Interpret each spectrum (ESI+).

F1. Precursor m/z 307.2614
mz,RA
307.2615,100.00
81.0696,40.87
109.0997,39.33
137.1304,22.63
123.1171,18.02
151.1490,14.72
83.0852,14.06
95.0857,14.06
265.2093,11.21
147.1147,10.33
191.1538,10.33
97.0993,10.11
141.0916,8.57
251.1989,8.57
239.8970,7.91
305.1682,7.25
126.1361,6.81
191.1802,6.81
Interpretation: The ion is C20H35O2+. Confidence 0.98. It comes off at 7.5 min.
Annotated peaks: 81.0696 C6H9+; 83.0852 C6H11+; 95.0857 C7H11+; 97.0993 C7H13+; 109.0997 C8H13+; 123.1171 C9H15+; 137.1304 C10H17+; 147.1147 C11H15+; 251.1989 C16H27O2+ loss of C4H8; 307.2615 precursor

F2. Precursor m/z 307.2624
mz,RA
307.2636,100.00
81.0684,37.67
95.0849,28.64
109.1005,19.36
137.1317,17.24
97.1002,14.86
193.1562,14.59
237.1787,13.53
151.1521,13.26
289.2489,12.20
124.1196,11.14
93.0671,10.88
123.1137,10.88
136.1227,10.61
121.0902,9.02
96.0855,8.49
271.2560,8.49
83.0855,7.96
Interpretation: The ion is C20H35O2+. Confidence 1.00. It comes off at 7.6 min.
Annotated peaks: 81.0684 C6H9+; 83.0855 C6H11+; 95.0849 C7H11+; 97.1002 C7H13+; 109.1005 C8H13+; 137.1317 C10H17+; 193.1562 C13H21O+; 289.2489 C20H33O+ loss of H2O; 307.2636 precursor

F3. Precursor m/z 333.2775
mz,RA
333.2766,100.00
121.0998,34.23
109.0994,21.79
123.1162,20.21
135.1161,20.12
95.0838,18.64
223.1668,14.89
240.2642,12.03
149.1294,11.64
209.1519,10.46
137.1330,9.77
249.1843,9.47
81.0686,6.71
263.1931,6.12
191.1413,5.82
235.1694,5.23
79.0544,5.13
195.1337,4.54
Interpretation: The ion is C22H37O2+. Confidence 1.00. It comes off at 7.7 min.
Annotated peaks: 79.0544 C6H7+; 81.0686 C6H9+; 95.0838 C7H11+; 109.0994 C8H13+; 121.0998 C9H13+; 123.1162 C9H15+; 135.1161 C10H15+; 191.1413 C13H19O+; 209.1519 C13H21O2+; 223.1668 C14H23O2+; 235.1694 C15H23O2+ loss of C7H14; 249.1843 C16H25O2+ loss of C6H12; 333.2766 precursor

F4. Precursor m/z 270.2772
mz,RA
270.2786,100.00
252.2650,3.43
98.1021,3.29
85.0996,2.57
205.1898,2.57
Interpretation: The ion is C17H36NO+. Confidence 0.97. It comes off at 8.1 min.
Annotated peaks: 85.0996 C6H13+; 252.2650 C17H34N+ loss of H2O; 270.2786 precursor

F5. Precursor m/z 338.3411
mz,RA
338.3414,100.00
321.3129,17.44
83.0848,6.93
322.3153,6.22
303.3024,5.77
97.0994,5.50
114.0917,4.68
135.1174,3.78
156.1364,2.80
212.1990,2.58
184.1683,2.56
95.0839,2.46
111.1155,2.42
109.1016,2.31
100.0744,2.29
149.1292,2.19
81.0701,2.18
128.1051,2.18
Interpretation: C22H43NO, seen as [M+H]+: FA 22:1 amide. It comes off at 8.4 min.
Annotated peaks: 81.0701 C6H9+; 83.0848 C6H11+; 95.0839 C7H11+; 97.0994 C7H13+; 100.0744 C5H10NO+; 109.1016 C8H13+; 111.1155 C8H15+; 114.0917 C6H12NO+; 128.1051 C7H14NO+; 156.1364 C9H18NO+; 184.1683 C11H22NO+; 212.1990 C13H26NO+; 303.3024 C22H39+ loss of H2O + NH3; 321.3129 C22H41O+ loss of NH3; 338.3414 precursor

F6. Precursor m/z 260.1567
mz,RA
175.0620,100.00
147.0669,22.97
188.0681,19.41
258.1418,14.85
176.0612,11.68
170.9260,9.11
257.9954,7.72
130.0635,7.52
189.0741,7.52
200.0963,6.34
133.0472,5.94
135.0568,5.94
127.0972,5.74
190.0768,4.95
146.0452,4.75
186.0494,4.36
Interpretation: Unassigned. It comes off at 8.5 min.

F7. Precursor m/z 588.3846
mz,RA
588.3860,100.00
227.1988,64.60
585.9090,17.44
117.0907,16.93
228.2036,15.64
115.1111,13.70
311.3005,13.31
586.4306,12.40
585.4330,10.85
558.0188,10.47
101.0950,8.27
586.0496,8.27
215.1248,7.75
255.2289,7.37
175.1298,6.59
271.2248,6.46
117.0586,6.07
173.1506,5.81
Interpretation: Unassigned. It comes off at 8.6 min.

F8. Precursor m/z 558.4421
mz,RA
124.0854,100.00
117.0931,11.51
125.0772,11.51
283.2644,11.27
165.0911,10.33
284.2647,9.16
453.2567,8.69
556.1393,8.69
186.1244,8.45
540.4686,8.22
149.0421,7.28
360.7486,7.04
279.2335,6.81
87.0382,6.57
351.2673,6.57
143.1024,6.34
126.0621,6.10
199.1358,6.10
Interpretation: Unassigned. It comes off at 8.9 min.

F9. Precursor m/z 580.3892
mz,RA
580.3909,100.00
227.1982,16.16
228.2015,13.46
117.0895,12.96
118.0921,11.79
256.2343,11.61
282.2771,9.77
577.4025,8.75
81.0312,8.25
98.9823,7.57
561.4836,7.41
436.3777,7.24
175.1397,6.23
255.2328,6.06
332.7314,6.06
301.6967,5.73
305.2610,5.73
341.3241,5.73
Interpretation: No annotation. It comes off at 9.0 min.

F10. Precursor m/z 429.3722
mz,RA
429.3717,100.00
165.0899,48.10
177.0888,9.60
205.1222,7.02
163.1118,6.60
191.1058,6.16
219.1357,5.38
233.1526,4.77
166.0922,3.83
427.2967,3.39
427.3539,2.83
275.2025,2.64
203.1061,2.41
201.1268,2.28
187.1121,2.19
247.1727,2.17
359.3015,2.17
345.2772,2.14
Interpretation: The ion is C29H49O2+. Confidence 0.98. It comes off at 9.1 min.
Annotated peaks: 163.1118 C11H15O+; 165.0899 C10H13O2+; 177.0888 C11H13O2+; 191.1058 C12H15O2+; 201.1268 C14H17O+; 203.1061 C13H15O2+; 205.1222 C13H17O2+; 219.1357 C14H19O2+; 233.1526 C15H21O2+; 345.2772 C23H37O2+ loss of C6H12; 429.3717 precursor

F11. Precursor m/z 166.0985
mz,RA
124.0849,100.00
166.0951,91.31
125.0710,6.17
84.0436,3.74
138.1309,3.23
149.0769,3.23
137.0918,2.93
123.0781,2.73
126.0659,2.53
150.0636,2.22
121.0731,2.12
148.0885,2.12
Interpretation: Likely formula C8H11N3O ([M+H]+, ion C8H12N3O+). Class: Organonitrogen compounds. Confidence 0.98. It comes off at 9.3 min.
Structure candidates for C8H11N3O [M+H]+, most likely first: 0.05 N-(4,6-dimethylpyrimidin-2-yl)acetamide, CC(=O)Nc1nc(C)cc(C)n1; 0.05 N-(2,5-dimethylpyrimidin-4-yl)acetamide, CC(=O)Nc1nc(C)ncc1C (in silico); 0.90 not listed
Annotated peaks: 124.0849 C6H10N3+ loss of C2H2O; 125.0710 C6H9N2O+ loss of C2H3N; 166.0951 precursor

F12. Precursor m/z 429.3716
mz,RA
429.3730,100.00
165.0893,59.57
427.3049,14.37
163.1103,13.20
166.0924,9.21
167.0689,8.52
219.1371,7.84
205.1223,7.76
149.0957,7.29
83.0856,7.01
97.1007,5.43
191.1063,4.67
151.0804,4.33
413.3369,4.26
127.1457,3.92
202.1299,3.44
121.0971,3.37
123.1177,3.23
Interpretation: The ion is C29H49O2+. Confidence 0.98. It comes off at 9.3 min.
Annotated peaks: 83.0856 C6H11+; 97.1007 C7H13+; 127.1457 C9H19+; 149.0957 C10H13O+; 163.1103 C11H15O+; 165.0893 C10H13O2+; 191.1063 C12H15O2+; 205.1223 C13H17O2+; 219.1371 C14H19O2+; 413.3369 C28H45O2+ loss of CH4; 429.3730 precursor

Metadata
Organism: Homo sapiens
Mass spectrometer: maXis
Preparation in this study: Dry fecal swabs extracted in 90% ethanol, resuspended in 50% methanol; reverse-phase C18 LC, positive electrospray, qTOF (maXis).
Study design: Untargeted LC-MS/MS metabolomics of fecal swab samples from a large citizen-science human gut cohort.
Run details: extract: 90% ethanol, resuspended in 50% methanol; material: feces; clinical group: healthy
Project: AmericanGut3K dataset
MassIVE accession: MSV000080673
